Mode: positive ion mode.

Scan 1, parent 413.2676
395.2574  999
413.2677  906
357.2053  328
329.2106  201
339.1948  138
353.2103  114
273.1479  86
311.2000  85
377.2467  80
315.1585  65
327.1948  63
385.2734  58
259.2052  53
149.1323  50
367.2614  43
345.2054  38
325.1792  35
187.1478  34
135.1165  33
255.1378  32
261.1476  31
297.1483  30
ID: The ion is C26H37O4+. Confidence 0.99. Observed at 233 s.
Peaks: 149.1323: C11H17+; 259.2052: C18H27O+ loss of C8H10O3; 273.1479: C17H21O3+ loss of C9H16O; 311.2000: C21H27O2+ loss of C5H10O2; 315.1585: C19H23O4+ loss of C7H14; 327.1948: C21H27O3+ loss of C5H10O; 329.2106: C21H29O3+ loss of C5H8O; 339.1948: C22H27O3+ loss of C4H10O; 353.2103: C23H29O3+ loss of C3H8O; 357.2053: C22H29O4+ loss of C4H8; 367.2614: C25H35O2+ loss of CH2O2; 377.2467: C26H33O2+ loss of 2 H2O; 385.2734: C25H37O3+ loss of CO; 395.2574: C26H35O3+ loss of H2O; 413.2677: C26H37O4+ precursor

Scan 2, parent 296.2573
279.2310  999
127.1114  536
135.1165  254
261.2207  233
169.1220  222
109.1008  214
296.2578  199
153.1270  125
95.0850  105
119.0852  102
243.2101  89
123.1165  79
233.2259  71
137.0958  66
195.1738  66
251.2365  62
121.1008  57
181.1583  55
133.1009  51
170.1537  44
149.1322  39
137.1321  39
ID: The ion is C18H34NO2+. Confidence 0.98. Observed at 348 s.
Peaks: 95.0850: C7H11+; 109.1008: C8H13+ loss of C10H21NO2; 119.0852: C9H11+ loss of C9H23NO2; 121.1008: C9H13+ loss of C9H21NO2; 123.1165: C9H15+ loss of C9H19NO2; 127.1114: C8H15O+ loss of C10H19NO; 133.1009: C10H13+ loss of C8H21NO2; 135.1165: C10H15+ loss of C8H19NO2; 137.0958: C9H13O+ loss of C9H21NO; 153.1270: C10H17O+ loss of C8H17NO; 169.1220: C10H17O2+ loss of C8H17N; 170.1537: C10H20NO+ loss of C8H14O; 181.1583: C12H21O+ loss of C6H13NO; 195.1738: C13H23O+ loss of C5H11NO; 233.2259: C17H29+ loss of CH5NO2; 243.2101: C18H27+ loss of 2 H2O + NH3; 251.2365: C17H31O+ loss of CH3NO; 261.2207: C18H29O+ loss of H2O + NH3; 279.2310: C18H31O2+ loss of NH3; 296.2578: C18H34NO2+ precursor

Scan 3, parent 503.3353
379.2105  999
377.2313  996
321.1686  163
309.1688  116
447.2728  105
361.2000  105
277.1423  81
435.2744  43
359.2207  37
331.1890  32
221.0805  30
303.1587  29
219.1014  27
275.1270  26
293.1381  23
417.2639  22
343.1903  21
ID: Likely formula C30H46O6 ([M+H]+, ion C30H47O6+). Confidence 0.95. Observed at 341 s.
Peaks: 277.1423: C16H21O4+; 309.1688: C17H25O5+ loss of C13H22O; 321.1686: C18H25O5+ loss of C12H22O; 361.2000: C21H29O5+ loss of C9H18O; 377.2313: C22H33O5+ loss of C8H14O; 379.2105: C21H31O6+ loss of C9H16; 435.2744: C25H39O6+ loss of C5H8; 447.2728: C26H39O6+ loss of C4H8

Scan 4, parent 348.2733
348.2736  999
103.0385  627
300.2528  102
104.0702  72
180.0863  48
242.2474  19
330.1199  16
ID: Ion formula probably C18H38NO5+. Confidence 0.50. Observed at 336 s.
Peaks: 103.0385: C4H7O3+; 104.0702: C4H10NO2+; 180.0863: C6H14NO5+ loss of C12H24; 300.2528: C17H34NO3+ loss of CH4O2; 348.2736: C18H38NO5+ precursor

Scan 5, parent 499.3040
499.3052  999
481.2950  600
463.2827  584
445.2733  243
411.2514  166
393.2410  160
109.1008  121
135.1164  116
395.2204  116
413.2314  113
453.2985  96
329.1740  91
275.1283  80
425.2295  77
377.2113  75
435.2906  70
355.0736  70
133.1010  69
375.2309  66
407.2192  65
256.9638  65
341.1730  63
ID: The ion is C30H43O6+. Confidence 1.00. Observed at 216 s.
Peaks: 109.1008: C8H13+; 133.1010: C10H13+; 135.1164: C10H15+; 275.1283: C16H19O4+; 329.1740: C20H25O4+ loss of C10H18O2; 341.1730: C21H25O4+ loss of C9H18O2; 393.2410: C26H33O3+ loss of C4H10O3; 395.2204: C25H31O4+ loss of C5H12O2; 411.2514: C26H35O4+ loss of C4H8O2; 413.2314: C25H33O5+ loss of C5H10O; 425.2295: C26H33O5+ loss of C4H10O; 445.2733: C30H37O3+ loss of 3 H2O; 453.2985: C29H41O4+ loss of CH2O2; 463.2827: C30H39O4+ loss of 2 H2O; 481.2950: C30H41O5+ loss of H2O; 499.3052: C30H43O6+ precursor

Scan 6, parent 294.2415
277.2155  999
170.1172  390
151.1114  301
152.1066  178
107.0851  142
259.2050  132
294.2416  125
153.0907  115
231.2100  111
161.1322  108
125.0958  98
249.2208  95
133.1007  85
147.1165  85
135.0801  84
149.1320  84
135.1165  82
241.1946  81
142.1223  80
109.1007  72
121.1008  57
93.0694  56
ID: The ion is C18H32NO2+. Likely class: Fatty Acyls. Confidence 0.98. Observed at 332 s.
Peaks: 93.0694: C7H9+; 107.0851: C8H11+ loss of C10H21NO2; 109.1007: C8H13+ loss of C10H19NO2; 121.1008: C9H13+ loss of C9H19NO2; 125.0958: C8H13O+ loss of C10H19NO; 133.1007: C10H13+ loss of C8H19NO2; 135.0801: C9H11O+ loss of C9H21NO; 135.1165: C10H15+ loss of C8H17NO2; 142.1223: C8H16NO+ loss of C10H16O; 147.1165: C11H15+ loss of C7H17NO2; 149.1320: C11H17+ loss of C7H15NO2; 151.1114: C10H15O+ loss of C8H17NO; 152.1066: C9H14NO+ loss of C9H18O; 153.0907: C9H13O2+ loss of C9H19N; 161.1322: C12H17+ loss of C6H15NO2; 170.1172: C9H16NO2+ loss of C9H16; 231.2100: C17H27+ loss of CH5NO2; 241.1946: C18H25+ loss of 2 H2O + NH3; 249.2208: C17H29O+ loss of CH3NO; 259.2050: C18H27O+ loss of H2O + NH3; 277.2155: C18H29O2+ loss of NH3; 294.2416: C18H32NO2+ precursor

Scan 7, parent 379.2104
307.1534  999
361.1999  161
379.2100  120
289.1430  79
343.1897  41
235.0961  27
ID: The ion is C21H31O6+. Confidence 1.00. Observed at 212 s.
Peaks: 289.1430: C17H21O4+ loss of C4H10O2; 307.1534: C17H23O5+ loss of C4H8O; 343.1897: C21H27O4+ loss of 2 H2O; 361.1999: C21H29O5+ loss of H2O; 379.2100: C21H31O6+ precursor

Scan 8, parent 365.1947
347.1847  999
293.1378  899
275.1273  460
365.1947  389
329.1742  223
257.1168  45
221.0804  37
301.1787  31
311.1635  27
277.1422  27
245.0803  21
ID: Likely formula C20H28O6 ([M+H]+, ion C20H29O6+). Confidence 0.92. Observed at 247 s.
Peaks: 275.1273: C16H19O4+ loss of C4H10O2; 293.1378: C16H21O5+ loss of C4H8O; 329.1742: C20H25O4+ loss of 2 H2O; 347.1847: C20H27O5+ loss of H2O; 365.1947: C20H29O6+ precursor

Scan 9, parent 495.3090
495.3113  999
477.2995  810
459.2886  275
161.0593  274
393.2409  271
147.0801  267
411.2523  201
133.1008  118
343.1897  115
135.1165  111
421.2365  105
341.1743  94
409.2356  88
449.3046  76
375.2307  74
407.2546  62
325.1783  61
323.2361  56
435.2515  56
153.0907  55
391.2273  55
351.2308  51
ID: The ion is best explained as C31H43O5+. Observed at 248 s.
Peaks: 133.1008: C10H13+; 135.1165: C10H15+; 147.0801: C10H11O+; 153.0907: C9H13O2+; 161.0593: C10H9O2+; 323.2361: C23H31O+ loss of C8H12O4; 325.1783: C21H25O3+ loss of C10H18O2; 341.1743: C21H25O4+ loss of C10H18O; 343.1897: C21H27O4+ loss of C10H16O; 351.2308: C24H31O2+ loss of C7H12O3; 375.2307: C26H31O2+ loss of C5H12O3; 391.2273: C26H31O3+ loss of C5H12O2; 393.2409: C26H33O3+ loss of C5H10O2; 409.2356: C26H33O4+ loss of C5H10O; 411.2523: C26H35O4+ loss of C5H8O; 421.2365: C27H33O4+ loss of C4H10O; 435.2515: C28H35O4+ loss of C3H8O; 449.3046: C30H41O3+ loss of CH2O2; 459.2886: C31H39O3+ loss of 2 H2O; 477.2995: C31H41O4+ loss of H2O; 495.3113: C31H43O5+ precursor

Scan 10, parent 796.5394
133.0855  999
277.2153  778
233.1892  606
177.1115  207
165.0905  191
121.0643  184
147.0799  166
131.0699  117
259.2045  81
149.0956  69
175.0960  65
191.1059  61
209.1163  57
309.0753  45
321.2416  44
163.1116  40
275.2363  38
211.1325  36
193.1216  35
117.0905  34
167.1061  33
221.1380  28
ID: Likely formula C40H74O14 ([M+NH4]+, ion C40H78NO14+). Confidence 0.92. Observed at 340 s.
Peaks: 121.0643: C8H9O+; 131.0699: C6H11O3+; 133.0855: C6H13O3+; 147.0799: C10H11O+; 149.0956: C10H13O+; 163.1116: C11H15O+; 165.0905: C10H13O2+; 175.0960: C8H15O4+; 177.1115: C8H17O4+; 191.1059: C12H15O2+; 209.1163: C12H17O3+; 233.1892: C16H25O+; 259.2045: C18H27O+; 277.2153: C18H29O2+; 309.0753: C18H13O5+; 321.2416: C20H33O3+
Chance of each structure for C40H74O14 [M+NH4]+: Triton X-100.13, CC(C)(C)CC(C)(C)c1ccc(OCCOCCOCCOCCOCCOCCOCCOCCOCCOCCOCCOCCOCCO)cc1 46%; CCCCCCCCc1ccc(OCCOCCOCCOCCOCCOCCOCCOCCOCCOCCOCCOCCOCCO)cc1 13%; something else 41%

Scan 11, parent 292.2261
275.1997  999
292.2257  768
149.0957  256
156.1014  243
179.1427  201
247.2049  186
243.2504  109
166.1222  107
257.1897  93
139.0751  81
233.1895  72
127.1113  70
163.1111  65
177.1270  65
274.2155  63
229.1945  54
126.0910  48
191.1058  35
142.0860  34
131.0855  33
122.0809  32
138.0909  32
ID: The ion is C18H30NO2+. Confidence 0.97. Observed at 304 s.
Peaks: 126.0910: C7H12NO+ loss of C11H18O; 127.1113: C8H15O+ loss of C10H15NO; 139.0751: C8H11O2+ loss of C10H19N; 149.0957: C10H13O+ loss of C8H17NO; 156.1014: C8H14NO2+ loss of C10H16; 163.1111: C11H15O+ loss of C7H15NO; 166.1222: C10H16NO+ loss of C8H14O; 177.1270: C12H17O+ loss of C6H13NO; 179.1427: C12H19O+ loss of C6H11NO; 229.1945: C17H25+ loss of CH5NO2; 233.1895: C16H25O+ loss of C2H5NO; 247.2049: C17H27O+ loss of CH3NO; 257.1897: C18H25O+ loss of H2O + NH3; 274.2155: C18H28NO+ loss of H2O; 275.1997: C18H27O2+ loss of NH3; 292.2257: C18H30NO2+ precursor

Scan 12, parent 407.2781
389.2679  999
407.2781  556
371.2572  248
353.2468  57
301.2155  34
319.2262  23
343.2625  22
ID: The ion is C24H39O5+. Likely class: Prenol lipids. Confidence 0.99. Observed at 213 s.
Peaks: 353.2468: C24H33O2+ loss of 3 H2O; 371.2572: C24H35O3+ loss of 2 H2O; 389.2679: C24H37O4+ loss of H2O; 407.2781: C24H39O5+ precursor

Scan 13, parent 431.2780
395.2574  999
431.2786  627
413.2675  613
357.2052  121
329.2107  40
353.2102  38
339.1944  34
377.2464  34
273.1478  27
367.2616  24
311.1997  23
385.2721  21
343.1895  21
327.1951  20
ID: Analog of Ganoderic Acid C2 (CC(CC(=O)CC(C)C1CC(O)C2(C)C3=C(C(=O)CC12C)C1(C)CCC(O)C(C)(C)C1CC3O)C(=O)O); mass difference -88.0524, -C4H8O2. So [M+H]+ of C26H38O5. The scaffold is a hypothesis. Observed at 217 s.
Peaks: 353.2102: C23H29O3+ loss of C3H10O2; 357.2052: C22H29O4+ loss of C4H10O; 377.2464: C26H33O2+ loss of 3 H2O; 395.2574: C26H35O3+ loss of 2 H2O; 413.2675: C26H37O4+ loss of H2O; 431.2786: C26H39O5+ precursor

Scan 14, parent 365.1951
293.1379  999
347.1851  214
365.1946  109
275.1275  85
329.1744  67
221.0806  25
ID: Likely formula C20H28O6 ([M+H]+, ion C20H29O6+). Confidence 0.93. Observed at 198 s.
Peaks: 275.1275: C16H19O4+ loss of C4H10O2; 293.1379: C16H21O5+ loss of C4H8O; 329.1744: C20H25O4+ loss of 2 H2O; 347.1851: C20H27O5+ loss of H2O; 365.1946: C20H29O6+ precursor

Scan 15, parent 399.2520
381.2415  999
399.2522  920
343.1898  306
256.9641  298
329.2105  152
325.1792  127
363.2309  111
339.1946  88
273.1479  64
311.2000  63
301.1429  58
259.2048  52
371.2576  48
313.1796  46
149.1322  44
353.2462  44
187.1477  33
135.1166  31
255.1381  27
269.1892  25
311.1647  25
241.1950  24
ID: The ion is C25H35O4+. Confidence 0.99. Observed at 207 s.
Peaks: 149.1322: C11H17+; 259.2048: C18H27O+ loss of C7H8O3; 273.1479: C17H21O3+ loss of C8H14O; 301.1429: C18H21O4+ loss of C7H14; 311.2000: C21H27O2+ loss of C4H8O2; 313.1796: C20H25O3+ loss of C5H10O; 325.1792: C21H25O3+ loss of C4H10O; 329.2105: C21H29O3+ loss of C4H6O; 339.1946: C22H27O3+ loss of C3H8O; 343.1898: C21H27O4+ loss of C4H8; 353.2462: C24H33O2+ loss of CH2O2; 363.2309: C25H31O2+ loss of 2 H2O; 371.2576: C24H35O3+ loss of CO; 381.2415: C25H33O3+ loss of H2O; 399.2522: C25H35O4+ precursor

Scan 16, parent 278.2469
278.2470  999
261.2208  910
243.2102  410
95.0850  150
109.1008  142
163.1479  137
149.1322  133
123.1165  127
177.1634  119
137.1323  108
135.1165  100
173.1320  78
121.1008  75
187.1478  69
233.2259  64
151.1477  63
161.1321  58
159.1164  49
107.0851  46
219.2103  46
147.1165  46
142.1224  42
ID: The ion is C18H32NO+. Confidence 0.98. Observed at 319 s.
Peaks: 95.0850: C7H11+ loss of C11H21NO; 107.0851: C8H11+ loss of C10H21NO; 109.1008: C8H13+ loss of C10H19NO; 121.1008: C9H13+ loss of C9H19NO; 123.1165: C9H15+ loss of C9H17NO; 135.1165: C10H15+ loss of C8H17NO; 137.1323: C10H17+ loss of C8H15NO; 142.1224: C8H16NO+ loss of C10H16; 147.1165: C11H15+ loss of C7H17NO; 149.1322: C11H17+ loss of C7H15NO; 151.1477: C11H19+ loss of C7H13NO; 161.1321: C12H17+ loss of C6H15NO; 163.1479: C12H19+ loss of C6H13NO; 177.1634: C13H21+ loss of C5H11NO; 219.2103: C16H27+ loss of C2H5NO; 233.2259: C17H29+ loss of CH3NO; 243.2102: C18H27+ loss of H2O + NH3; 261.2208: C18H29O+ loss of NH3; 278.2470: C18H32NO+ precursor

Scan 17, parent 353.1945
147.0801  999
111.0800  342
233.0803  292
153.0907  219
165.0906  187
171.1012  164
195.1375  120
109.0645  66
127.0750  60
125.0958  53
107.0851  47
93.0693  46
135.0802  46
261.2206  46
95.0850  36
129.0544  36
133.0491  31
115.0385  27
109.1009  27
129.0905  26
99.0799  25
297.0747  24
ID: The ion is C19H29O6+. Confidence 0.97. Observed at 323 s.
Peaks: 93.0693: C7H9+; 107.0851: C8H11+; 109.0645: C7H9O+; 111.0800: C7H11O+; 125.0958: C8H13O+; 127.0750: C7H11O2+; 135.0802: C9H11O+; 147.0801: C10H11O+; 153.0907: C9H13O2+; 165.0906: C10H13O2+ loss of C9H16O4; 171.1012: C9H15O3+ loss of C10H14O3; 195.1375: C12H19O2+ loss of C7H10O4

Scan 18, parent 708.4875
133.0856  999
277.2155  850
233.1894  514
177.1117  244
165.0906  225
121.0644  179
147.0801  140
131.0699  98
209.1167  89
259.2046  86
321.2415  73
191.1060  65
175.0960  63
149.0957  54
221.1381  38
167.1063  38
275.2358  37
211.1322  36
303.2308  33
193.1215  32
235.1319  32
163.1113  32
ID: Likely formula C36H66O12 ([M+NH4]+, ion C36H70NO12+). Confidence 0.90. Observed at 348 s.
Peaks: 121.0644: C8H9O+; 131.0699: C6H11O3+; 133.0856: C6H13O3+; 147.0801: C10H11O+; 149.0957: C10H13O+; 165.0906: C10H13O2+; 175.0960: C8H15O4+; 177.1117: C8H17O4+; 191.1060: C12H15O2+; 209.1167: C12H17O3+; 233.1894: C16H25O+; 259.2046: C18H27O+; 277.2155: C18H29O2+; 321.2415: C20H33O3+
Chance of each structure for C36H66O12 [M+NH4]+: Octoxynol-11, CC(C)(C)CC(C)(C)c1ccc(OCCOCCOCCOCCOCCOCCOCCOCCOCCOCCOCCO)cc1 44%; CCCCCCCCc1ccc(OCCOCCOCCOCCOCCOCCOCCOCCOCCOCCOCCO)cc1 20%; something else 36%

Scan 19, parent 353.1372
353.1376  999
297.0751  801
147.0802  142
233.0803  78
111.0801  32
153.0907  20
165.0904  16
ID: Likely formula C21H20O5 ([M+H]+, ion C21H21O5+). Confidence 0.97. Observed at 236 s.
Peaks: 111.0801: C7H11O+; 147.0802: C10H11O+; 233.0803: C13H13O4+ loss of C8H8O; 297.0751: C17H13O5+ loss of C4H8; 353.1376: C21H21O5+ precursor
Chance of each structure for C21H20O5 [M+H]+: Gancaonin G, COc1cc2occ(-c3ccc(O)cc3)c(=O)c2c(O)c1CC=C(C)C 18%; COc1cc(O)c2c(=O)c(-c3ccc(O)cc3)coc2c1CC=C(C)C 4%; something else 78%

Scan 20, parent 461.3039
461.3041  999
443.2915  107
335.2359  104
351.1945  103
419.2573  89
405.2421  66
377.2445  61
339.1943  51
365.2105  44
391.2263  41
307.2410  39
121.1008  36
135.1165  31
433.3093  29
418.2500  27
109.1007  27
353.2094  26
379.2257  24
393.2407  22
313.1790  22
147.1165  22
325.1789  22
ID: Level 4: C31H41O3+. Observed at 338 s.
Peaks: 109.1007: C8H13+; 121.1008: C9H13+; 135.1165: C10H15+; 147.1165: C11H15+; 307.2410: C23H31+ loss of C8H10O3; 313.1790: C20H25O3+ loss of C11H16; 325.1789: C21H25O3+ loss of C10H16; 335.2359: C24H31O+ loss of C7H10O2; 339.1943: C22H27O3+ loss of C9H14; 351.1945: C23H27O3+ loss of C8H14; 353.2094: C23H29O3+ loss of C8H12; 365.2105: C24H29O3+ loss of C7H12; 377.2445: C26H33O2+ loss of C5H8O; 379.2257: C25H31O3+ loss of C6H10; 391.2263: C26H31O3+ loss of C5H10; 393.2407: C26H33O3+ loss of C5H8; 405.2421: C27H33O3+ loss of C4H8; 418.2500: C28H34O3+•; 419.2573: C28H35O3+ loss of C3H6; 433.3093: C30H41O2+ loss of CO; 443.2915: C31H39O2+ loss of H2O; 461.3041: C31H41O3+ precursor

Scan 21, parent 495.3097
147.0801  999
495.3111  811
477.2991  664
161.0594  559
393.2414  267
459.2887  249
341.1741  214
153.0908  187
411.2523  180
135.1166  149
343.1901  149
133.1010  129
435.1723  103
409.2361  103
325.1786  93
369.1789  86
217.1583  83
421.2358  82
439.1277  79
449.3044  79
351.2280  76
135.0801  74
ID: The ion is best explained as C31H43O5+. Observed at 289 s.
Peaks: 133.1010: C10H13+; 135.0801: C9H11O+; 135.1166: C10H15+; 147.0801: C10H11O+; 153.0908: C9H13O2+; 161.0594: C10H9O2+; 217.1583: C15H21O+; 325.1786: C21H25O3+ loss of C10H18O2; 341.1741: C21H25O4+ loss of C10H18O; 343.1901: C21H27O4+ loss of C10H16O; 393.2414: C26H33O3+ loss of C5H10O2; 409.2361: C26H33O4+ loss of C5H10O; 411.2523: C26H35O4+ loss of C5H8O; 421.2358: C27H33O4+ loss of C4H10O; 449.3044: C30H41O3+ loss of CH2O2; 459.2887: C31H39O3+ loss of 2 H2O; 477.2991: C31H41O4+ loss of H2O; 495.3111: C31H43O5+ precursor

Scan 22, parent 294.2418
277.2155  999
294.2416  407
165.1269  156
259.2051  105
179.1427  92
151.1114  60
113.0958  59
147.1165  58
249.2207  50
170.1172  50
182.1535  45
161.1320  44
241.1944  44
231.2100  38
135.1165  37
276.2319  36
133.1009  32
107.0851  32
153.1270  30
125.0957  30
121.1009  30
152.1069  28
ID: The ion is C18H32NO2+. Confidence 1.00. Observed at 236 s.
Peaks: 113.0958: C7H13O+ loss of C11H19NO; 147.1165: C11H15+ loss of C7H17NO2; 151.1114: C10H15O+ loss of C8H17NO; 161.1320: C12H17+ loss of C6H15NO2; 165.1269: C11H17O+ loss of C7H15NO; 170.1172: C9H16NO2+ loss of C9H16; 179.1427: C12H19O+ loss of C6H13NO; 182.1535: C11H20NO+ loss of C7H12O; 241.1944: C18H25+ loss of 2 H2O + NH3; 249.2207: C17H29O+ loss of CH3NO; 259.2051: C18H27O+ loss of H2O + NH3; 277.2155: C18H29O2+ loss of NH3; 294.2416: C18H32NO2+ precursor

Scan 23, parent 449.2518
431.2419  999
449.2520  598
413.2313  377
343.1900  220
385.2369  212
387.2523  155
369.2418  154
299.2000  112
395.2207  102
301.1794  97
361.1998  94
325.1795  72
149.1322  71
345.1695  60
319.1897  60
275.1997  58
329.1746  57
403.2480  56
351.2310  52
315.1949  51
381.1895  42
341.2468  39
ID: Likely formula C25H36O7 ([M+H]+, ion C25H37O7+). Confidence 0.95. Observed at 204 s.
Peaks: 149.1322: C11H17+; 275.1997: C18H27O2+ loss of C7H10O5; 299.2000: C20H27O2+ loss of C5H10O5; 301.1794: C19H25O3+ loss of C6H12O4; 315.1949: C20H27O3+ loss of C5H10O4; 319.1897: C19H27O4+ loss of C6H10O3; 329.1746: C20H25O4+ loss of C5H12O3; 343.1900: C21H27O4+ loss of C4H10O3; 345.1695: C20H25O5+ loss of C5H12O2; 351.2310: C24H31O2+ loss of CH6O5; 361.1998: C21H29O5+ loss of C4H8O2; 369.2418: C24H33O3+ loss of CH4O4; 381.1895: C20H29O7+ loss of C5H8; 385.2369: C24H33O4+ loss of CH2O2 + H2O; 387.2523: C24H35O4+ loss of CH2O3; 395.2207: C25H31O4+ loss of 3 H2O; 403.2480: C24H35O5+ loss of CH2O2; 413.2313: C25H33O5+ loss of 2 H2O; 431.2419: C25H35O6+ loss of H2O; 449.2520: C25H37O7+ precursor

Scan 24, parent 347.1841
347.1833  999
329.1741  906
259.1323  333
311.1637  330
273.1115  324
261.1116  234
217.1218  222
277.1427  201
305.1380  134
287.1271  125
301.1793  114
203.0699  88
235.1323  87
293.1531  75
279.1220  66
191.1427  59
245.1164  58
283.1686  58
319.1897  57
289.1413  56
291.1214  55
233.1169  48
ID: The ion is C20H27O5+. Confidence 1.00. Observed at 162 s.
Peaks: 191.1427: C13H19O+ loss of C7H8O4; 203.0699: C12H11O3+ loss of C8H16O2; 217.1218: C14H17O2+ loss of C6H10O3; 233.1169: C14H17O3+ loss of C6H10O2; 235.1323: C14H19O3+ loss of C6H8O2; 245.1164: C15H17O3+ loss of C5H10O2; 259.1323: C16H19O3+ loss of C4H8O2; 261.1116: C15H17O4+ loss of C5H10O; 273.1115: C16H17O4+ loss of C4H10O; 277.1427: C16H21O4+ loss of C4H6O; 279.1220: C15H19O5+ loss of C5H8; 283.1686: C19H23O2+ loss of CH2O2 + H2O; 287.1271: C17H19O4+ loss of C3H8O; 289.1413: C17H21O4+ loss of C3H6O; 291.1214: C16H19O5+ loss of C4H8; 293.1531: C20H21O2+ loss of 3 H2O; 301.1793: C19H25O3+ loss of CH2O2; 305.1380: C17H21O5+ loss of C3H6; 311.1637: C20H23O3+ loss of 2 H2O; 319.1897: C19H27O4+ loss of CO; 329.1741: C20H25O4+ loss of H2O; 347.1833: C20H27O5+ precursor

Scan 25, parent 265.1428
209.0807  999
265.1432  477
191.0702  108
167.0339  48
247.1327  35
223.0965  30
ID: The ion is C15H21O4+. Confidence 1.00. Observed at 182 s.
Peaks: 167.0339: C8H7O4+ loss of C7H14; 191.0702: C11H11O3+ loss of C4H10O; 209.0807: C11H13O4+ loss of C4H8; 265.1432: C15H21O4+ precursor

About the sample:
Source given for the study: soil microbial community
Mass spectrometer: LTQ Orbitrap Velos Pro
Material: arid grassland soil
Method: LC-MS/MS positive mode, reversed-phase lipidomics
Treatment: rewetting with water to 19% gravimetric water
Time: 30 min after wet-up
Project: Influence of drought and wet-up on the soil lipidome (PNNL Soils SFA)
